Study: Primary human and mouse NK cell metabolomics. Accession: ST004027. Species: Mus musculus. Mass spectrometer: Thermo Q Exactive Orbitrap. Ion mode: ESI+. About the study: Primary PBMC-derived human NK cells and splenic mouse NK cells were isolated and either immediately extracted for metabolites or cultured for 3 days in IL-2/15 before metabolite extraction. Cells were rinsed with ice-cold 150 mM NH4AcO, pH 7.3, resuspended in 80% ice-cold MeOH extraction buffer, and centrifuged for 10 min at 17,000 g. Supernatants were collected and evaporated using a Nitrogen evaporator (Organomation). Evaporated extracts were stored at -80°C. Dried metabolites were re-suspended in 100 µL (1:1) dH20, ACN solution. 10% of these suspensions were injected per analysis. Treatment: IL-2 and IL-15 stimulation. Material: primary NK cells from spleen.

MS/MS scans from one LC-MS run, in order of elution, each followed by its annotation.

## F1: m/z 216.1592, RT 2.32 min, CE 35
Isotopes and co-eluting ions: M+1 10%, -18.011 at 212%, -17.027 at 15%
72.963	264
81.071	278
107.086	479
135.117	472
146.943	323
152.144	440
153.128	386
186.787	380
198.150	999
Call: Likely formula C11H21NO3 ([M+H]+, ion C11H22NO3+). (p = 0.94).
Peak assignments: 81.071 C6H9+ | 107.086 C8H11+ | 135.117 C10H15+ loss of CH7NO3 | 152.144 C10H18N+ loss of CH2O2 + H2O | 153.128 C10H17O+ loss of CH5NO2 | 198.150 C11H20NO2+ loss of H2O

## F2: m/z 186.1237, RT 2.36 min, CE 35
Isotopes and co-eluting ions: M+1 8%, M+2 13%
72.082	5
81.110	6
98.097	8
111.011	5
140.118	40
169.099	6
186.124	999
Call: Composition C8H16N3O2+; not identified further. (p = 0.93).
Peak assignments: 72.082 C4H10N+ | 98.097 C6H12N+ loss of C2H4N2O2 | 140.118 C7H14N3+ loss of CH2O2 | 169.099 C8H13N2O2+ loss of NH3 | 186.124 C8H16N3O2+ precursor

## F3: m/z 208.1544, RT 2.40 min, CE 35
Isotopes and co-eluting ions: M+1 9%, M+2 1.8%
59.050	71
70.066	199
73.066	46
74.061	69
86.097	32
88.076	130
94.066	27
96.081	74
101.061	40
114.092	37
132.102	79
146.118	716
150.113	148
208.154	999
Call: Composition C9H22NO4+; not identified further. (p = 1.00).
Peak assignments: 59.050 C3H7O+ | 70.066 C4H8N+ | 73.066 C4H9O+ | 74.061 C3H8NO+ | 86.097 C5H12N+ | 88.076 C4H10NO+ | 96.081 C6H10N+ | 101.061 C5H9O2+ | 114.092 C6H12NO+ loss of C3H10O3 | 132.102 C6H14NO2+ loss of C3H8O2 | 146.118 C7H16NO2+ loss of C2H6O2 | 150.113 C6H16NO3+ loss of C3H6O | 208.154 C9H22NO4+ precursor
Ranked candidates for C9H22NO4 [M]+: 19% tris(2-hydroxyethyl)-(2-hydroxypropyl)azanium, CC(O)C[N+](CCO)(CCO)CCO | 81% none of these

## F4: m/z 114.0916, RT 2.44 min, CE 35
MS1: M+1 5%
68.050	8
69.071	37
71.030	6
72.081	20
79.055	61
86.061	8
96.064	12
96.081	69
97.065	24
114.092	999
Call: Composition C6H12NO+; not identified further. (p = 1.00).
Peak assignments: 68.050 C4H6N+ loss of C2H6O | 69.071 C5H9+ loss of CH3NO | 72.081 C4H10N+ loss of C2H2O | 79.055 C6H7+ loss of H2O + NH3 | 86.061 C4H8NO+ loss of C2H4 | 96.081 C6H10N+ loss of H2O | 97.065 C6H9O+ loss of NH3 | 114.092 C6H12NO+ precursor

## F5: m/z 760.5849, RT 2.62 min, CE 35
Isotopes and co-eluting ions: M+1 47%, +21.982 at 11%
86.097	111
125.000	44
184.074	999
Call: PC 34:1, C42H82NO8P, [M+H]+; phosphatidylcholine by its class-specific fragments.
Peak assignments: 86.097 C5H12N+ | 125.000 C2H6O4P+ | 184.074 C5H15NO4P+

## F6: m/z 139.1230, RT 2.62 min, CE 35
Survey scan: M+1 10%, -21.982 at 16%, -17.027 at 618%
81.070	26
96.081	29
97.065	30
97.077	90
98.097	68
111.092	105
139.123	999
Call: Composition C8H15N2+; not identified further. (p = 1.00).
Peak assignments: 81.070 C6H9+ loss of C2H6N2 | 96.081 C6H10N+ loss of C2H5N | 97.077 C5H9N2+ loss of C3H6 | 98.097 C6H12N+ loss of C2H3N | 111.092 C6H11N2+ loss of C2H4 | 139.123 C8H15N2+ precursor

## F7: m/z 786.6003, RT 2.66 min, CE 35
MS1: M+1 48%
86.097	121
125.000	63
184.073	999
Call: phosphatidylcholine; PC 36:2; C44H84NO8P; [M+H]+.
Peak assignments: 86.097 C5H12N+ | 125.000 C2H6O4P+ | 184.073 C5H15NO4P+

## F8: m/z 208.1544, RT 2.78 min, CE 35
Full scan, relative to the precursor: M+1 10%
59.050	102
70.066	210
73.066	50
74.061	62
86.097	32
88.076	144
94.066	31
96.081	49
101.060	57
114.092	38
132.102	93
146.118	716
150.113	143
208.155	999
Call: Composition C9H22NO4+; not identified further. (p = 1.00).
Peak assignments: 59.050 C3H7O+ | 70.066 C4H8N+ | 73.066 C4H9O+ | 74.061 C3H8NO+ | 86.097 C5H12N+ | 88.076 C4H10NO+ | 94.066 C6H8N+ | 96.081 C6H10N+ | 101.060 C5H9O2+ | 114.092 C6H12NO+ loss of C3H10O3 | 132.102 C6H14NO2+ loss of C3H8O2 | 146.118 C7H16NO2+ loss of C2H6O2 | 150.113 C6H16NO3+ loss of C3H6O | 208.155 C9H22NO4+ precursor
Ranked candidates for C9H22NO4 [M]+: 19% tris(2-hydroxyethyl)-(2-hydroxypropyl)azanium, CC(O)C[N+](CCO)(CCO)CCO | 81% none of these

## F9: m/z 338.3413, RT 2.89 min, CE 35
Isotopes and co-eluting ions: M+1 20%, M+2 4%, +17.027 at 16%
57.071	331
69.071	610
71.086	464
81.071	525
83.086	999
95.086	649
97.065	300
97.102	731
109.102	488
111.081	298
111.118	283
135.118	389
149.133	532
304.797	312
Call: C22H43NO, [M+H]+: FA 22:1 amide or an isomer (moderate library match). (fatty acid amide).
Peak assignments: 57.071 C4H9+ | 69.071 C5H9+ | 71.086 C5H11+ | 81.071 C6H9+ | 83.086 C6H11+ | 95.086 C7H11+ | 97.065 C6H9O+ | 97.102 C7H13+ | 109.102 C8H13+ | 111.081 C7H11O+ | 111.118 C8H15+ | 135.118 C10H15+ | 149.133 C11H17+

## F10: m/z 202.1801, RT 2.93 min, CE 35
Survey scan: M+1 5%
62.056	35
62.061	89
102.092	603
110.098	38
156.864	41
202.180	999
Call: Likely formula C11H23NO2 ([M+H]+, ion C11H24NO2+). (p = 0.96).
Peak assignments: 62.061 C2H8NO+ | 102.092 C5H12NO+ | 110.098 C7H12N+ loss of C4H12O2 | 202.180 C11H24NO2+ precursor
Ranked candidates for C11H23NO2 [M+H]+: 25% 4-Hydroxy-1-(2-hydroxyethyl)-2,2,6,6-tetramethylpiperidine, CC1(C)CC(O)CC(C)(C)N1CCO | 4% 1-(2-hydroxyethyl)-2,2,5,5-tetramethylpiperidin-4-ol, CC1(C)CN(CCO)C(C)(C)CC1O | 4% 1-(2-hydroxyethyl)-2,2,6,6-tetramethylpiperidin-3-ol, CC1(C)CCC(O)C(C)(C)N1CCO | 4% 2,2-diethyl-1-hydroxy-6,6-dimethylpiperidin-4-ol, CCC1(CC)CC(O)CC(C)(C)N1O | 4% 1-(2-hydroxyethyl)-2,2,5,6-tetramethylpiperidin-4-ol, CC1C(O)CC(C)(C)N(CCO)C1C | 59% none of these

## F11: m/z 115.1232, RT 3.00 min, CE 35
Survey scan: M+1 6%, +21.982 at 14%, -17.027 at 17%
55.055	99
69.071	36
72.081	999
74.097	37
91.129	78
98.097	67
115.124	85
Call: Likely formula C6H14N2 ([M+H]+, ion C6H15N2+). (p = 0.73).
Peak assignments: 55.055 C4H7+ loss of C2H8N2 | 72.081 C4H10N+ loss of C2H5N | 98.097 C6H12N+ loss of NH3 | 115.124 C6H15N2+ precursor

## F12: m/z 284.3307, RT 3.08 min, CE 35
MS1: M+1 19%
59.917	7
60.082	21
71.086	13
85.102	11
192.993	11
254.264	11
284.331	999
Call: Composition C19H42N+; not identified further. Likely class: Organonitrogen compounds. (p = 1.00).
Peak assignments: 60.082 C3H10N+ | 71.086 C5H11+ | 85.102 C6H13+ | 284.331 C19H42N+ precursor

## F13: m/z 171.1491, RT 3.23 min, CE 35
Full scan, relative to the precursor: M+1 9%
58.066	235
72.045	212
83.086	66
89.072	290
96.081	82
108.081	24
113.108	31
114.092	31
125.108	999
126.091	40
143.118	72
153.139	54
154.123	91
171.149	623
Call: Likely formula C9H18N2O ([M+H]+, ion C9H19N2O+). (p = 0.71).
Peak assignments: 58.066 C3H8N+ | 72.045 C3H6NO+ loss of C6H13N | 83.086 C6H11+ loss of C3H8N2O | 89.072 C3H9N2O+ loss of C6H10 | 96.081 C6H10N+ loss of C3H9NO | 125.108 C7H13N2+ loss of C2H6O | 126.091 C7H12NO+ loss of C2H7N | 143.118 C7H15N2O+ loss of C2H4 | 153.139 C9H17N2+ loss of H2O | 154.123 C9H16NO+ loss of NH3 | 171.149 C9H19N2O+ precursor
Ranked candidates for C9H18N2O [M+H]+: 13% 6-amino-N-cyclopropylhexanamide, NCCCCCC(=O)NC1CC1 | 87% none of these

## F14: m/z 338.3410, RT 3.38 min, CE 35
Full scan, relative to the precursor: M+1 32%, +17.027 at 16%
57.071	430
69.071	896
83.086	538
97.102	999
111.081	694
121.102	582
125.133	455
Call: Composition C22H44NO+; not identified further. (p = 1.00).
Peak assignments: 57.071 C4H9+ | 69.071 C5H9+ | 83.086 C6H11+ | 97.102 C7H13+ | 111.081 C7H11O+ | 121.102 C9H13+ | 125.133 C9H17+

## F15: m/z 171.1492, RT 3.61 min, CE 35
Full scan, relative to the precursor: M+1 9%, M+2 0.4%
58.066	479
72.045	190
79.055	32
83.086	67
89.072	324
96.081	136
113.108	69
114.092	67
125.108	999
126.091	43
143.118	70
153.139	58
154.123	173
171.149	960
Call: Likely formula C9H18N2O ([M+H]+, ion C9H19N2O+). (p = 0.72).
Peak assignments: 58.066 C3H8N+ | 72.045 C3H6NO+ loss of C6H13N | 83.086 C6H11+ loss of C3H8N2O | 89.072 C3H9N2O+ loss of C6H10 | 96.081 C6H10N+ loss of C3H9NO | 113.108 C6H13N2+ loss of C3H6O | 114.092 C6H12NO+ loss of C3H7N | 125.108 C7H13N2+ loss of C2H6O | 126.091 C7H12NO+ loss of C2H7N | 143.118 C7H15N2O+ loss of C2H4 | 153.139 C9H17N2+ loss of H2O | 154.123 C9H16NO+ loss of NH3 | 171.149 C9H19N2O+ precursor
Ranked candidates for C9H18N2O [M+H]+: 13% 6-amino-N-cyclopropylhexanamide, NCCCCCC(=O)NC1CC1 | 87% none of these

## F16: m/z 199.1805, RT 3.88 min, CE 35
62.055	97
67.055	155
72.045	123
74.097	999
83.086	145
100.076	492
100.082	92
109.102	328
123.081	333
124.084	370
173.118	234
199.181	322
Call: Composition C11H23N2O+; not identified further. This ion alone may not settle the call. (p = 0.93).
Peak assignments: 67.055 C5H7+ | 72.045 C3H6NO+ | 74.097 C4H12N+ | 83.086 C6H11+ | 100.076 C5H10NO+ loss of C6H13N | 109.102 C8H13+ loss of C3H10N2O | 199.181 C11H23N2O+ precursor

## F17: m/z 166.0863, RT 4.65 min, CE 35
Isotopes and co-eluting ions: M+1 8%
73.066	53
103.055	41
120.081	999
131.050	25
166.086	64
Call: [M+H]+ of C9H11NO2: Phenylalanine, NC(Cc1ccccc1)C(=O)O. Likely class: Carboxylic acids and derivatives. (p = 0.93).
Peak assignments: 73.066 C4H9O+ loss of C5H3NO | 103.055 C8H7+ loss of CH5NO2 | 120.081 C8H10N+ phenylalanine immonium | 166.086 C9H12NO2+ precursor
Ranked candidates for C9H11NO2 [M+H]+: 93% Phenylalanine, NC(Cc1ccccc1)C(=O)O | 7% none of these

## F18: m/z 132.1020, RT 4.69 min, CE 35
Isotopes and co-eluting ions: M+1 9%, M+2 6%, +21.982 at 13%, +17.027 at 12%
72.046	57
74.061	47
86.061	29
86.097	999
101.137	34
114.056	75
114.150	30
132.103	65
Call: Likely formula C6H13NO2 ([M+H]+, ion C6H14NO2+). Likely class: Carboxylic acids and derivatives. (p = 0.96).
Peak assignments: 72.046 C3H6NO+ loss of C3H8O | 74.061 C3H8NO+ loss of C3H6O | 86.097 C5H12N+ loss of CH2O2 | 132.103 C6H14NO2+ precursor
Ranked candidates for C6H13NO2 [M+H]+: 10% 2-(propylamino)propanoic acid, CCCNC(C)C(=O)O | 9% Leucine, CC(C)CC(N)C(=O)O | 81% none of these

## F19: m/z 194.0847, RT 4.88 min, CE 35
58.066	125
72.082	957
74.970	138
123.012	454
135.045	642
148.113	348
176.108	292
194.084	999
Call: Composition C7H16NO3S+; not identified further. This ion alone may not settle the call. (p = 0.98).
Peak assignments: 58.066 C3H8N+ | 72.082 C4H10N+ | 123.012 C3H7O3S+ loss of C4H9N | 194.084 C7H16NO3S+ precursor

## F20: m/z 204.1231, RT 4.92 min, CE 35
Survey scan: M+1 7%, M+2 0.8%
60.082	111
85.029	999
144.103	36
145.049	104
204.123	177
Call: Composition C9H18NO4+; not identified further. Likely class: Carboxylic acids and derivatives. (p = 1.00).
Peak assignments: 60.082 C3H10N+ | 85.029 C4H5O2+ | 145.049 C6H9O4+ loss of C3H9N | 204.123 C9H18NO4+ precursor
